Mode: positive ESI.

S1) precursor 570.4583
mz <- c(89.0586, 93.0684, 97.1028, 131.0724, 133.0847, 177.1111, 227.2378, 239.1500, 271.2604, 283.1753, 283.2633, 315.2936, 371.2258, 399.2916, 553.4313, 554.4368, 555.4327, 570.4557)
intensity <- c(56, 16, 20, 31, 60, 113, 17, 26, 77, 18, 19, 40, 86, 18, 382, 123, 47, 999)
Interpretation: Ion C29H64NO9+, likely [M+NH4]+ of C29H60O9; structure open. Likely class: Organooxygen compounds. Confidence 0.90. tR 413 s.
Chance of each structure for C29H60O9 [M+NH4]+: 0.33 CCCCCCCCCCCCCOCCOCCOCCOCCOCCOCCOCCOCCO; 0.07 CC(C)CCCCCCCCCCOCCOCCOCCOCCOCCOCCOCCOCCO; 0.60 other
Assigned peaks: 570.4557: C29H64NO9+ precursor; 553.4313: C29H61O9+; 371.2258: C16H35O9+; 283.2633: C18H35O2+; 283.1753: C12H27O7+; 239.1500: C10H23O6+; 227.2378: C15H31O+; 177.1111: C8H17O4+; 133.0847: C6H13O3+; 89.0586: C4H9O2+

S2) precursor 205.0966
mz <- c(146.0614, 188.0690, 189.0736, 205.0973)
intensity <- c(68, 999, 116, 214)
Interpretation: C11H12N2O2, seen as [M+H]+. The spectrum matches Tryptophan, NC(Cc1c[nH]c2ccccc12)C(=O)O (MSI level 2). Ambiguous: O=C(O)CNCc1c[nH]c2ccccc12 fits too. tR 101 s.
Assigned peaks: 205.0973: C11H13N2O2+ precursor; 188.0690: C11H10NO2+

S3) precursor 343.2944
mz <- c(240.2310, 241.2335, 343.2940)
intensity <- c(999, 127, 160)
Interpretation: Ion formula C19H39N2O3+; adduct and structure open. Confidence 1.00. tR 284 s.
Assigned peaks: 343.2940: C19H39N2O3+ precursor; 240.2310: C15H30NO+

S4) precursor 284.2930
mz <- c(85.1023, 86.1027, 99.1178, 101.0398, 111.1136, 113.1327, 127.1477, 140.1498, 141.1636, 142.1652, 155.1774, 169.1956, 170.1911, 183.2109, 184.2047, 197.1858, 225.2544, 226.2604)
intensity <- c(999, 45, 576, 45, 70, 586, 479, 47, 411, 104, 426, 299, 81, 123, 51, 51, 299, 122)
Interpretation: Ion formula C18H38NO+; adduct and structure open. Confidence 0.99. tR 473 s.
Assigned peaks: 184.2047: C12H26N+; 183.2109: C13H27+; 170.1911: C11H24N+; 169.1956: C12H25+; 141.1636: C10H21+; 127.1477: C9H19+; 113.1327: C8H17+; 99.1178: C7H15+; 85.1023: C6H13+

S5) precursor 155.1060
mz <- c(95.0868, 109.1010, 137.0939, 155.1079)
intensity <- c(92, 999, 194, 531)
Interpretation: Ion C9H15O2+, likely [M+H]+ of C9H14O2; structure open. Confidence 0.98. tR 264 s.
Chance of each structure for C9H14O2 [M+H]+: 0.32 4-methyl-2-propan-2-yl-2,3-dihydropyran-6-one, CC1=CC(=O)OC(C(C)C)C1; 0.16 2-nonen-4-olide, CCCCCC1C=CC(=O)O1; 0.04 2-butan-2-yl-2,3-dihydropyran-6-one, CCC(C)C1CC=CC(=O)O1; 0.03 2-butyl-3-methyl-2H-furan-5-one, CCCCC1OC(=O)C=C1C; 0.03 2-(3-methylcyclohexen-1-yl)acetic acid, CC1C=C(CC(=O)O)CCC1; 0.42 other
Assigned peaks: 155.1079: C9H15O2+ precursor; 109.1010: C8H13+

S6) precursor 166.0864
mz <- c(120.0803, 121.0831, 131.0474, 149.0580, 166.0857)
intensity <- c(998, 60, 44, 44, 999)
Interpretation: Phenylalanine, NC(Cc1ccccc1)C(=O)O; C9H11NO2, [M+H]+. No standard was run. Likely class: Carboxylic acids and derivatives. Confidence 0.93. tR 46 s.
Chance of each structure for C9H11NO2 [M+H]+: 0.93 Phenylalanine, NC(Cc1ccccc1)C(=O)O; 0.07 other
Assigned peaks: 166.0857: C9H12NO2+ precursor; 120.0803: C8H10N+ phenylalanine immonium

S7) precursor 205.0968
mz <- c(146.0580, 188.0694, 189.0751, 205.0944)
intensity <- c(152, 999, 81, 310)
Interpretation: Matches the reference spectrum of Tryptophan. Formula C11H12N2O2, ion [M+H]+, structure NC(Cc1c[nH]c2ccccc12)C(=O)O. Ambiguous: O=C(O)CNCc1c[nH]c2ccccc12 fits too. tR 106 s.
Assigned peaks: 188.0694: C11H10NO2+

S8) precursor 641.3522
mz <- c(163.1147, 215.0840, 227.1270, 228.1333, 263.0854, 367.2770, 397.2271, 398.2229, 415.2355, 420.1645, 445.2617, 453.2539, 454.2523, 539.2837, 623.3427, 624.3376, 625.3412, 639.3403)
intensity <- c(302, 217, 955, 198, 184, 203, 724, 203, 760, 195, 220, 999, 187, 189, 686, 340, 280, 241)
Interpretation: Level 4: C40H49FN2O2S | [M+H]+. tR 339 s.
Assigned peaks: 625.3412: C40H48FNO2S+•; 623.3427: C40H48FN2OS+; 539.2837: C35H41NO2S+•; 415.2355: C27H31N2O2+; 398.2229: C28H30O2+•; 227.1270: C13H20FS+; 163.1147: C8H19OS+

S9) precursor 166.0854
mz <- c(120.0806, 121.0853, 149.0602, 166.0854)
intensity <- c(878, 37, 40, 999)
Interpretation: Phenylalanine, C9H11NO2, [M+H]+, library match (level 2). SMILES NC(Cc1ccccc1)C(=O)O Regioisomers cannot be ruled out by MS2. tR 52 s.
Assigned peaks: 166.0854: C9H12NO2+ precursor; 149.0602: C9H9O2+; 120.0806: C8H10N+

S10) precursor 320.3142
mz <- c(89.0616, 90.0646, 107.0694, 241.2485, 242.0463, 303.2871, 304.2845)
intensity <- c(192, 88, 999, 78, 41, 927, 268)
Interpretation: Ion formula C18H42NO3+; adduct and structure open. Confidence 0.97. tR 440 s.
Assigned peaks: 304.2845: C17H38NO3+; 303.2871: C18H39O3+; 107.0694: C4H11O3+

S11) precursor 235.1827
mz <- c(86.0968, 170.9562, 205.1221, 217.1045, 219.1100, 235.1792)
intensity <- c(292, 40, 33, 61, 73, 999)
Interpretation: Not annotated. tR 129 s.

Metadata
Source: Homo sapiens
Instrument: maXis
Preparation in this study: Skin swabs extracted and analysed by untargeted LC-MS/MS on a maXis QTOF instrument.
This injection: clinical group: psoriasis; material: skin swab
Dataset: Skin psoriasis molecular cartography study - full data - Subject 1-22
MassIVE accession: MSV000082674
